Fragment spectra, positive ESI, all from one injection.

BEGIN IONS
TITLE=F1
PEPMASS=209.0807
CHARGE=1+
84.960 4
91.055 6 C7H7+ (loss of C4H6O4)
93.070 14 C7H9+ (loss of C4H4O4)
95.050 3
103.055 3
105.070 4 C8H9+ (loss of C3H4O4)
107.050 6 C7H7O+ (loss of C4H6O3)
121.065 27 C8H9O+ (loss of C3H4O3)
131.049 19 C9H7O+ (loss of C2H6O3)
133.065 3
134.036 4
135.044 15 C8H7O2+ (loss of C3H6O2)
148.052 3
149.060 98 C9H9O2+ (loss of C2H4O2)
159.044 12 C10H7O2+ (loss of CH6O2)
177.055 100 C10H9O3+ (loss of CH4O)
191.070 16 C11H11O3+ (loss of H2O)
195.065 38 C10H11O4+ (loss of CH2)
209.081 22 C11H13O4+ precursor
END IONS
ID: Composition C11H13O4+; not identified further. Estimated probability 1.00. RT 1.4 min.

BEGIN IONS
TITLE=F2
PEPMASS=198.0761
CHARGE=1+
85.029 8 C4H5O2+ (loss of C5H7NO2)
86.974 2
97.029 1
105.955 3
111.032 2
112.976 1
126.055 5 C6H8NO2+ (loss of C3H4O2)
126.956 13
127.039 5 C6H7O3+ (loss of C3H5NO)
133.950 4
137.047 1
144.966 3
145.049 3 C6H9O4+ (loss of C3H3N)
152.070 4 C8H10NO2+ (loss of CH2O2)
154.050 4 C7H8NO3+ (loss of C2H4O)
155.057 7 C7H9NO3+•
156.966 3
170.081 65 C8H12NO3+ (loss of CO)
174.985 1
180.065 5 C9H10NO3+ (loss of H2O)
198.076 100 C9H12NO4+ precursor
END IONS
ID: Composition C9H12NO4+; not identified further. Estimated probability 0.99. RT 1.4 min.

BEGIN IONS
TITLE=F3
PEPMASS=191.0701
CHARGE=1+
77.039 2 C6H5+ (loss of C5H6O3)
79.055 3 C6H7+ (loss of C5H4O3)
91.055 3 C7H7+ (loss of C4H4O3)
95.050 4 C6H7O+ (loss of C5H4O2)
103.055 5 C8H7+ (loss of C3H4O3)
119.086 7 C9H11+ (loss of C2O3)
131.049 20 C9H7O+ (loss of C2H4O2)
132.057 3
135.080 3 C9H11O+ (loss of C2O2)
149.060 3 C9H9O2+ (loss of C2H2O)
159.044 100 C10H7O2+ (loss of CH4O)
191.070 72 C11H11O3+ precursor
END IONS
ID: Level 3: related to the [M+H-H2O]+ ion of Sinapyl alcohol, COc1cc(C=CCO)cc(OC)c1O, with -H2 (-2.0157 Da). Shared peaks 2, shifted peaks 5. Ion formula C11H11O3+. The formula is firmer than the structure. Possibly an in-source product of F1. RT 1.4 min.

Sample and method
Organism or sample type: Stachytarpheta cayennensis
Instrument: Q Exactive
Sample: material: plant; latitude and longitude as deposited: 21.62 N, 158.02 W; extract: methanol-water (4:1); method: C18 reverse phase, positive mode, Q Exactive
Project: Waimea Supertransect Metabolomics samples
